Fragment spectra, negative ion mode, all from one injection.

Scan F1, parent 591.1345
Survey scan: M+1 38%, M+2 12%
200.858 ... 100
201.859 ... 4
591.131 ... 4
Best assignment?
Not annotated. Elutes at 5.0 min. Collision energy 30.

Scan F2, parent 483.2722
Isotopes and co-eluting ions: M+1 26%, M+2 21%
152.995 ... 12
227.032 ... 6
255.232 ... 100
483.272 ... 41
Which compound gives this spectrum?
Lipid: LPG 16:0 (C22H45O9P, [M-H]-). Elutes at 5.0 min. Collision energy 30.
Annotated peaks: 152.995 = C3H6O5P-; 227.032 = C6H12O7P-; 255.232 = C16H31O2-; 483.272 = C22H44O9P- (precursor)

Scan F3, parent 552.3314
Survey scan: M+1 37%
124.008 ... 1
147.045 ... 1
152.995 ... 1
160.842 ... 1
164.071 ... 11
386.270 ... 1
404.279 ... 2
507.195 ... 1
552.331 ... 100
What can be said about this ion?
Ion C33H46NO6-, likely [M-H]- of C33H47NO6; structure open. Elutes at 5.0 min. Collision energy 30.
Candidates for C33H47NO6 [M-H]-, with the chance of each: CC(CCC(=O)NC(Cc1ccccc1)C(=O)O)C1CCC2C3C(=O)C(O)C4CC(O)CCC4(C)C3CCC12C (in silico) (0.12); CC(CCC(=O)NC(Cc1ccccc1)C(=O)O)C1CCC2C3C(O)CC4CC(O)CCC4(C)C3CC(=O)C12C (in silico) (0.09); something else (0.79)
Annotated peaks: 147.045 = C9H7O2-; 164.071 = C9H10NO2-; 386.270 = C24H36NO3-; 404.279 = C24H38NO4-; 552.331 = C33H46NO6- (precursor)

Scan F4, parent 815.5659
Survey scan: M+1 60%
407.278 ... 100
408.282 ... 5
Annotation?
Ion formula C48H79O10-; adduct and structure open. Elutes at 5.0 min. Collision energy 30.
Annotated peaks: 407.278 = C24H39O5-

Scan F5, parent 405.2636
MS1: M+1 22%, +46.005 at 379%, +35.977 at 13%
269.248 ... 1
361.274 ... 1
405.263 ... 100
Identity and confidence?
Ion formula C24H37O5-; adduct and structure open. Elutes at 5.0 min. Collision energy 30.
Annotated peaks: 269.248 = C17H33O2-; 361.274 = C23H37O3- loss of CO2; 405.263 = C24H37O5- (precursor)

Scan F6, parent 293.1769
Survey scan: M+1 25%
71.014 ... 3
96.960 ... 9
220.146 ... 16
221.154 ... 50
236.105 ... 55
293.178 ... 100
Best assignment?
Unknown. Elutes at 5.0 min. Collision energy 30.

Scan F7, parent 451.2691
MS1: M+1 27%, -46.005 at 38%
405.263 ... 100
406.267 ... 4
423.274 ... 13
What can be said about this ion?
Ion formula C25H39O7-; adduct and structure open. Elutes at 5.1 min. Collision energy 30.
Annotated peaks: 405.263 = C24H37O5- loss of CH2O2; 423.274 = C24H39O6- loss of CO

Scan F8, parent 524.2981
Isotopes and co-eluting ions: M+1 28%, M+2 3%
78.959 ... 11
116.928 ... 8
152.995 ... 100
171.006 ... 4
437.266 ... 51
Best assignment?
C24H48NO9P, seen as [M-H]-: LPS 18:0. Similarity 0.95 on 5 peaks. Elutes at 5.1 min. Collision energy 30.
Annotated peaks: 78.959 = O3P-; 152.995 = C3H6O5P-; 171.006 = C3H8O6P-; 437.266 = C21H42O7P- loss of C3H5NO2

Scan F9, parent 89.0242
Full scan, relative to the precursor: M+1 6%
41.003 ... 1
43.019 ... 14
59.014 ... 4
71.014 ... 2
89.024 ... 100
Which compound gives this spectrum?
Ion formula C3H5O3-; adduct and structure open. Elutes at 5.1 min. Collision energy 30.
Annotated peaks: 41.003 = C2HO- loss of CH4O2; 43.019 = C2H3O- loss of CH2O2; 59.014 = C2H3O2- loss of CH2O; 71.014 = C3H3O2- loss of H2O; 89.024 = C3H5O3- (precursor)

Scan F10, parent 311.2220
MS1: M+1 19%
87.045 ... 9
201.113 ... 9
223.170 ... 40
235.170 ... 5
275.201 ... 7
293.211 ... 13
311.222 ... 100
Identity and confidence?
Ion formula C18H31O4-; adduct and structure open. Possibly formed in the source. Elutes at 5.1 min. Collision energy 30.
Annotated peaks: 87.045 = C4H7O2-; 201.113 = C10H17O4-; 223.170 = C14H23O2- loss of C4H8O2; 235.170 = C15H23O2- loss of C3H8O2; 275.201 = C18H27O2- loss of 2 H2O; 293.211 = C18H29O3- loss of H2O; 311.222 = C18H31O4- (precursor)

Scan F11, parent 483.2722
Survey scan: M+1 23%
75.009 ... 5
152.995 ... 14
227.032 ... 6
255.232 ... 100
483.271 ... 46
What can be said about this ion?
LPG 16:0, C22H45O9P, [M-H]-; lysophosphatidylglycerol by its class-specific fragments. The spectrum gives chain length, not branching or attachment site. Elutes at 5.1 min. Collision energy 30.
Annotated peaks: 75.009 = C2H3O3-; 152.995 = C3H6O5P-; 227.032 = C6H12O7P-; 255.232 = C16H31O2-; 483.271 = C22H44O9P- (precursor)

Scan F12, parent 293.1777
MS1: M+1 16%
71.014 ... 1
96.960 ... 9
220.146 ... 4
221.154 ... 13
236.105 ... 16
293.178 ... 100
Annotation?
Neutral formula C14H30O4S ([M-H]-); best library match Myristyl sulfate, SMILES CCCCCCCCCCCCCCOS(=O)(=O)O. Chain isomers are possible. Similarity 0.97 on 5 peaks. Elutes at 5.1 min. Collision energy 30.
Annotated peaks: 71.014 = C3H3O2-; 96.960 = HO4S-; 221.154 = C14H21O2- loss of H8O2S; 293.178 = C14H29O4S- (precursor)

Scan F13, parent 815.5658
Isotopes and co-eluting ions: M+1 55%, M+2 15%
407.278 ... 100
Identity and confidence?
Ion formula C48H79O10-; adduct and structure open. Elutes at 5.1 min. Collision energy 30.
Annotated peaks: 407.278 = C24H39O5-

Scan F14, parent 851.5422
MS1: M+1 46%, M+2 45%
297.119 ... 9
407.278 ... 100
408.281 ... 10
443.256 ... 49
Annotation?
Ion formula C48H80ClO10-; adduct and structure open. This ion alone may not settle the call. Elutes at 5.1 min. Collision energy 30.
Annotated peaks: 297.119 = C11H21O9-; 407.278 = C24H39O5-; 443.256 = C24H40ClO5-

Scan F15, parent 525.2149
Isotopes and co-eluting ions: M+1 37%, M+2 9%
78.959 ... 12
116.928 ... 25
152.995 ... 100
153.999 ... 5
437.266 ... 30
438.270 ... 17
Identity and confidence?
Not annotated. Elutes at 5.1 min. Collision energy 30.

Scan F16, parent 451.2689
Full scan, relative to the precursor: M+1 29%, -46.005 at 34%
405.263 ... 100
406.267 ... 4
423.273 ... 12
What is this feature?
Ion formula C25H39O7-; adduct and structure open. Likely class: Steroids and steroid derivatives. Elutes at 5.1 min. Collision energy 30.
Annotated peaks: 405.263 = C24H37O5- loss of CH2O2

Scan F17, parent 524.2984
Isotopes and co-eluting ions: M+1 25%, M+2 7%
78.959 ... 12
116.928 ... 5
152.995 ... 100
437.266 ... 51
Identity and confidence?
LPS 18:0, C24H48NO9P, [M-H]- (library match). Elutes at 5.1 min. Collision energy 30.
Annotated peaks: 78.959 = O3P-; 152.995 = C3H6O5P-; 437.266 = C21H42O7P- loss of C3H5NO2

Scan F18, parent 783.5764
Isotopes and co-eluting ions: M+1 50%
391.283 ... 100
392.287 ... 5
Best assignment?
Ion formula C48H79O8-; adduct and structure open. Elutes at 5.1 min. Collision energy 30.
Annotated peaks: 391.283 = C24H39O4-

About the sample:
Sample origin: Mus musculus
Mass spectrometer: Thermo Orbitrap Exploris 120
Study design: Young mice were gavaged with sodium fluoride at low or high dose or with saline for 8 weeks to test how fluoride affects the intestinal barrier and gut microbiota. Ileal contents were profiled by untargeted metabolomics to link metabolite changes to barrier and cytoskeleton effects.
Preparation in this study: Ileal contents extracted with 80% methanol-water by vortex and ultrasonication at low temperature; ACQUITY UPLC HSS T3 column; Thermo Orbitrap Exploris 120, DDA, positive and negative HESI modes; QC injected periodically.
Strain: C57BL/6J
Treatment: sodium fluoride (gavage)
Material: ileal contents
Time: 8 weeks
Extract: 80% methanol-water
Dose: 12 mg/kg
Data set: High fluoride exposure disrupts the intestinal microbiota and induces intestinal barrier damage
